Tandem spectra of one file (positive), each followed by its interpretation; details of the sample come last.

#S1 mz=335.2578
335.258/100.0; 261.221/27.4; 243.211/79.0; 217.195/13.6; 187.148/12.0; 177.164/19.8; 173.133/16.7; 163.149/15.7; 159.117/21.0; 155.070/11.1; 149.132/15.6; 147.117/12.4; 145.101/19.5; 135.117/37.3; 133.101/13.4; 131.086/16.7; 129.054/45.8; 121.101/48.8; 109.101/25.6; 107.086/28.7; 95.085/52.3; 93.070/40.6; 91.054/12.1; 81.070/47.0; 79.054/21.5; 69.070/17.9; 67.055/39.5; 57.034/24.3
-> Ion formula C21H35O3+; adduct and structure open. Confidence 1.00. RT = 365 s.
Annotated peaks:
m/z 335.258 precursor
m/z 261.221 C18H29O+ (loss of C3H6O2)
m/z 243.211 C18H27+ (loss of C3H8O3)
m/z 217.195 C16H25+
m/z 187.148 C14H19+
m/z 177.164 C13H21+
m/z 173.133 C13H17+
m/z 163.149 C12H19+
m/z 159.117 C12H15+
m/z 155.070 C8H11O3+
m/z 149.132 C11H17+
m/z 147.117 C11H15+
m/z 145.101 C11H13+
m/z 135.117 C10H15+
m/z 133.101 C10H13+
m/z 131.086 C10H11+
m/z 129.054 C6H9O3+
m/z 121.101 C9H13+
m/z 109.101 C8H13+
m/z 107.086 C8H11+
m/z 95.085 C7H11+
m/z 93.070 C7H9+
m/z 91.054 C7H7+
m/z 81.070 C6H9+
m/z 79.054 C6H7+
m/z 69.070 C5H9+
m/z 67.055 C5H7+
m/z 57.034 C3H5O+

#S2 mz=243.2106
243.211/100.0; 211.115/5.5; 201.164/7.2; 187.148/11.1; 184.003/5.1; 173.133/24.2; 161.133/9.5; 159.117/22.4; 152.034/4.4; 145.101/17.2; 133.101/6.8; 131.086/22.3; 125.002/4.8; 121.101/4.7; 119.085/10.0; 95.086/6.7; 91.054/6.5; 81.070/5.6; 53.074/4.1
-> Ion formula C18H27+; adduct and structure open. Confidence 1.00. RT = 366 s.
Annotated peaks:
m/z 243.211 precursor
m/z 201.164 C15H21+ (loss of C3H6)
m/z 187.148 C14H19+ (loss of C4H8)
m/z 173.133 C13H17+ (loss of C5H10)
m/z 161.133 C12H17+ (loss of C6H10)
m/z 159.117 C12H15+ (loss of C6H12)
m/z 145.101 C11H13+ (loss of C7H14)
m/z 133.101 C10H13+
m/z 131.086 C10H11+
m/z 121.101 C9H13+
m/z 119.085 C9H11+
m/z 95.086 C7H11+
m/z 91.054 C7H7+
m/z 81.070 C6H9+

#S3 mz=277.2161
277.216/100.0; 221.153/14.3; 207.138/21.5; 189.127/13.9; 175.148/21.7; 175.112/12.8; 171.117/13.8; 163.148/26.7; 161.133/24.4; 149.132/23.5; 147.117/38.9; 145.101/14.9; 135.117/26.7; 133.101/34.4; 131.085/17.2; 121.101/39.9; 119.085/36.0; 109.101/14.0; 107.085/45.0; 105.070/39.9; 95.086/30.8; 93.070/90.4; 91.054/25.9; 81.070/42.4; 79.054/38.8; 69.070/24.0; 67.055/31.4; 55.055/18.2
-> Ion formula C18H29O2+; adduct and structure open. Confidence 1.00. RT = 366 s.
Annotated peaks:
m/z 277.216 precursor
m/z 221.153 C14H21O2+ (loss of C4H8)
m/z 207.138 C13H19O2+ (loss of C5H10)
m/z 189.127 C13H17O+ (loss of C5H12O)
m/z 175.148 C13H19+
m/z 175.112 C12H15O+
m/z 163.148 C12H19+
m/z 161.133 C12H17+
m/z 149.132 C11H17+
m/z 147.117 C11H15+
m/z 145.101 C11H13+
m/z 135.117 C10H15+
m/z 133.101 C10H13+
m/z 131.085 C10H11+
m/z 121.101 C9H13+
m/z 119.085 C9H11+
m/z 109.101 C8H13+
m/z 107.085 C8H11+
m/z 105.070 C8H9+
m/z 95.086 C7H11+
m/z 93.070 C7H9+
m/z 91.054 C7H7+
m/z 81.070 C6H9+
m/z 79.054 C6H7+
m/z 69.070 C5H9+
m/z 67.055 C5H7+
m/z 55.055 C4H7+

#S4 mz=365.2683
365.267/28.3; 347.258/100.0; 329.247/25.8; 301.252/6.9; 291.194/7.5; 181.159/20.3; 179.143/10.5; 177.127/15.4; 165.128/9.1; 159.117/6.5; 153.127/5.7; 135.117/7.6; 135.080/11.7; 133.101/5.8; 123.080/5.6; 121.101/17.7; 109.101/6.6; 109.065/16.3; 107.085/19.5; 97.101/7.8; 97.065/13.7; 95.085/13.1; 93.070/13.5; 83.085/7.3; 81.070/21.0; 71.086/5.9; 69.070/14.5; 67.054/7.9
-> C22H37O4+; most likely C22H36O4 as [M+H]+. No structure assigned. Confidence 0.91. RT = 368 s.
Annotated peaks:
m/z 365.267 precursor
m/z 347.258 C22H35O3+ (loss of H2O)
m/z 329.247 C22H33O2+ (loss of 2 H2O)
m/z 301.252 C21H33O+ (loss of CH2O2 + H2O)
m/z 181.159 C12H21O+
m/z 179.143 C12H19O+
m/z 177.127 C12H17O+
m/z 165.128 C11H17O+
m/z 159.117 C12H15+
m/z 153.127 C10H17O+
m/z 135.117 C10H15+
m/z 135.080 C9H11O+
m/z 133.101 C10H13+
m/z 123.080 C8H11O+
m/z 121.101 C9H13+
m/z 109.101 C8H13+
m/z 109.065 C7H9O+
m/z 107.085 C8H11+
m/z 97.101 C7H13+
m/z 97.065 C6H9O+
m/z 95.085 C7H11+
m/z 93.070 C7H9+
m/z 83.085 C6H11+
m/z 81.070 C6H9+
m/z 71.086 C5H11+
m/z 69.070 C5H9+
m/z 67.054 C5H7+

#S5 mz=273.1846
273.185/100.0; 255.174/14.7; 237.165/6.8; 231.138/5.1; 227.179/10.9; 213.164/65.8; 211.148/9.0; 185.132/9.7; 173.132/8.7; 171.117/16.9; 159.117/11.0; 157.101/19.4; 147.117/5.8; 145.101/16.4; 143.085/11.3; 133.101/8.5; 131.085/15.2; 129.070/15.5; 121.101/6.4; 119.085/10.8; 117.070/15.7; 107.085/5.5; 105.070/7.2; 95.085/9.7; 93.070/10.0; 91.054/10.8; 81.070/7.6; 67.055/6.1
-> Ion formula C18H25O2+; adduct and structure open. Confidence 1.00. RT = 368 s.
Annotated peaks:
m/z 273.185 precursor
m/z 255.174 C18H23O+ (loss of H2O)
m/z 237.165 C18H21+ (loss of 2 H2O)
m/z 231.138 C15H19O2+ (loss of C3H6)
m/z 227.179 C17H23+ (loss of CH2O2)
m/z 213.164 C16H21+ (loss of C2H4O2)
m/z 211.148 C16H19+ (loss of C2H6O2)
m/z 185.132 C14H17+ (loss of C4H8O2)
m/z 173.132 C13H17+
m/z 171.117 C13H15+
m/z 159.117 C12H15+
m/z 157.101 C12H13+
m/z 147.117 C11H15+
m/z 145.101 C11H13+
m/z 143.085 C11H11+
m/z 133.101 C10H13+
m/z 131.085 C10H11+
m/z 129.070 C10H9+
m/z 121.101 C9H13+
m/z 119.085 C9H11+
m/z 117.070 C9H9+
m/z 107.085 C8H11+
m/z 105.070 C8H9+
m/z 95.085 C7H11+
m/z 93.070 C7H9+
m/z 91.054 C7H7+
m/z 81.070 C6H9+
m/z 67.055 C5H7+

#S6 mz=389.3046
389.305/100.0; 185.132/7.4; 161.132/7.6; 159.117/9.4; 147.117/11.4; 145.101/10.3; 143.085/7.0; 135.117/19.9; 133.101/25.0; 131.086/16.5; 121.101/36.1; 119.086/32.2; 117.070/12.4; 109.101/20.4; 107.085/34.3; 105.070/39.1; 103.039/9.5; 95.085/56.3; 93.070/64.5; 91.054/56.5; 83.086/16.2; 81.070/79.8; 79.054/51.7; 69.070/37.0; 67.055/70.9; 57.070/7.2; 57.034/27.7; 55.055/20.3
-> Ion formula C25H41O3+; adduct and structure open. Confidence 1.00. RT = 373 s.
Annotated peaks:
m/z 389.305 precursor
m/z 185.132 C14H17+
m/z 161.132 C12H17+
m/z 159.117 C12H15+
m/z 147.117 C11H15+
m/z 145.101 C11H13+
m/z 143.085 C11H11+
m/z 135.117 C10H15+
m/z 133.101 C10H13+
m/z 131.086 C10H11+
m/z 121.101 C9H13+
m/z 119.086 C9H11+
m/z 117.070 C9H9+
m/z 109.101 C8H13+
m/z 107.085 C8H11+
m/z 105.070 C8H9+
m/z 103.039 C4H7O3+
m/z 95.085 C7H11+
m/z 93.070 C7H9+
m/z 91.054 C7H7+
m/z 83.086 C6H11+
m/z 81.070 C6H9+
m/z 79.054 C6H7+
m/z 69.070 C5H9+
m/z 67.055 C5H7+
m/z 57.070 C4H9+
m/z 57.034 C3H5O+
m/z 55.055 C4H7+

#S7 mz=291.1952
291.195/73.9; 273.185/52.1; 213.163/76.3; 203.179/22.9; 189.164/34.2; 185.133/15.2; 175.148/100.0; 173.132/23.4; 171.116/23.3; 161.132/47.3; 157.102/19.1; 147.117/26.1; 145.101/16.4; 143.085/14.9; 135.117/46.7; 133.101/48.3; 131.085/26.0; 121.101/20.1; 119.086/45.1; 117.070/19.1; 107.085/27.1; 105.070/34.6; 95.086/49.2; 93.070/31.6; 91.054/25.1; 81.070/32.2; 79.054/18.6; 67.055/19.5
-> Ion formula C18H27O3+; adduct and structure open. Confidence 1.00. RT = 376 s.
Structure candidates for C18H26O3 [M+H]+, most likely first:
CC1C=CC2CCCCC2C1C=CC1CC(O)CC(=O)O1 (in silico) (0.13)
not listed (0.87)
Annotated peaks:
m/z 291.195 precursor
m/z 273.185 C18H25O2+ (loss of H2O)
m/z 213.163 C16H21+ (loss of C2H6O3)
m/z 203.179 C15H23+ (loss of C3H4O3)
m/z 189.164 C14H21+
m/z 185.133 C14H17+
m/z 175.148 C13H19+
m/z 173.132 C13H17+
m/z 171.116 C13H15+
m/z 161.132 C12H17+
m/z 157.102 C12H13+
m/z 147.117 C11H15+
m/z 145.101 C11H13+
m/z 143.085 C11H11+
m/z 135.117 C10H15+
m/z 133.101 C10H13+
m/z 131.085 C10H11+
m/z 121.101 C9H13+
m/z 119.086 C9H11+
m/z 117.070 C9H9+
m/z 107.085 C8H11+
m/z 105.070 C8H9+
m/z 95.086 C7H11+
m/z 93.070 C7H9+
m/z 91.054 C7H7+
m/z 81.070 C6H9+
m/z 79.054 C6H7+
m/z 67.055 C5H7+

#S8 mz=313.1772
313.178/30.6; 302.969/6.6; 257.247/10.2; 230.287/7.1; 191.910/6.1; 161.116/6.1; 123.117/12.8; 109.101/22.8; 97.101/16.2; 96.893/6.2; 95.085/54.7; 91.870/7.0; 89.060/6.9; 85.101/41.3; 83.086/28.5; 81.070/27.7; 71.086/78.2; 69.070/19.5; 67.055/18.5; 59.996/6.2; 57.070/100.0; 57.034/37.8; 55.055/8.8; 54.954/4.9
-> Ion formula C18H26NaO3+; adduct and structure open. This ion alone may not settle the call. Confidence 0.97. RT = 377 s.
Annotated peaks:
m/z 313.178 precursor
m/z 161.116 C8H17O3+
m/z 123.117 C9H15+
m/z 109.101 C8H13+
m/z 97.101 C7H13+
m/z 95.085 C7H11+
m/z 85.101 C6H13+
m/z 83.086 C6H11+
m/z 81.070 C6H9+
m/z 71.086 C5H11+
m/z 69.070 C5H9+
m/z 67.055 C5H7+
m/z 57.070 C4H9+
m/z 57.034 C3H5O+
m/z 55.055 C4H7+

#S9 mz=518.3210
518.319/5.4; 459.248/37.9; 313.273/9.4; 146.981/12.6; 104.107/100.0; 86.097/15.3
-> Lipid LPC 16:0 (C24H50NO7P, [M+Na]+), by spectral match. Belongs to lysophosphatidylcholine. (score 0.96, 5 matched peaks). RT = 378 s.
Annotated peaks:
m/z 518.319 precursor
m/z 459.248 C21H41NaO7P+ (loss of C3H9N)
m/z 313.273 C19H37O3+
m/z 146.981 C2H5NaO4P+
m/z 104.107 C5H14NO+
m/z 86.097 C5H12N+

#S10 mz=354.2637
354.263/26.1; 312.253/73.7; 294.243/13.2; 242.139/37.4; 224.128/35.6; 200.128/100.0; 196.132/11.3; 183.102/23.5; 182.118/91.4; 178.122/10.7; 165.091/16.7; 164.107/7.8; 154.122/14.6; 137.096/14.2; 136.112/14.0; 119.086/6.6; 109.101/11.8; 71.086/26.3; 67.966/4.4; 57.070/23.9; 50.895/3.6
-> Ion formula C20H36NO4+; adduct and structure open. Confidence 1.00. RT = 384 s.
Annotated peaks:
m/z 354.263 precursor
m/z 312.253 C18H34NO3+ (loss of C2H2O)
m/z 294.243 C18H32NO2+ (loss of C2H4O2)
m/z 242.139 C12H20NO4+
m/z 224.128 C12H18NO3+
m/z 200.128 C10H18NO3+
m/z 196.132 C11H18NO2+
m/z 183.102 C10H15O3+
m/z 182.118 C10H16NO2+
m/z 178.122 C11H16NO+
m/z 165.091 C10H13O2+
m/z 164.107 C10H14NO+
m/z 154.122 C9H16NO+
m/z 137.096 C9H13O+
m/z 136.112 C9H14N+
m/z 119.086 C9H11+
m/z 109.101 C8H13+
m/z 71.086 C5H11+
m/z 57.070 C4H9+

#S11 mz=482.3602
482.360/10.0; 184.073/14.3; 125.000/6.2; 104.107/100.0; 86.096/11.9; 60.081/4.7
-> C24H52NO6P, seen as [M+H]+: LPC O-16:0. Belongs to ether lysophosphatidylcholine. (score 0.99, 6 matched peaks). RT = 385 s.
Annotated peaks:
m/z 482.360 precursor
m/z 184.073 C5H15NO4P+
m/z 125.000 C2H6O4P+
m/z 104.107 C5H14NO+
m/z 86.096 C5H12N+
m/z 60.081 C3H10N+

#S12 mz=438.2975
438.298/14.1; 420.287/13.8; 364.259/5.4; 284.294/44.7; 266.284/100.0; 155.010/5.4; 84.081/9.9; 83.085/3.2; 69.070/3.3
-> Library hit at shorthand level: LPE O-16:1 | C21H44NO6P | [M+H]+. (ether lysophosphatidylethanolamine). RT = 386 s.
Annotated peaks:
m/z 438.298 precursor
m/z 420.287 C21H43NO5P+ (loss of H2O)
m/z 284.294 C18H38NO+
m/z 266.284 C18H36N+
m/z 155.010 C3H8O5P+
m/z 84.081 C5H10N+
m/z 83.085 C6H11+

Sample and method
Source given for the study: environmental samples
MS platform: Q Exactive
Preparation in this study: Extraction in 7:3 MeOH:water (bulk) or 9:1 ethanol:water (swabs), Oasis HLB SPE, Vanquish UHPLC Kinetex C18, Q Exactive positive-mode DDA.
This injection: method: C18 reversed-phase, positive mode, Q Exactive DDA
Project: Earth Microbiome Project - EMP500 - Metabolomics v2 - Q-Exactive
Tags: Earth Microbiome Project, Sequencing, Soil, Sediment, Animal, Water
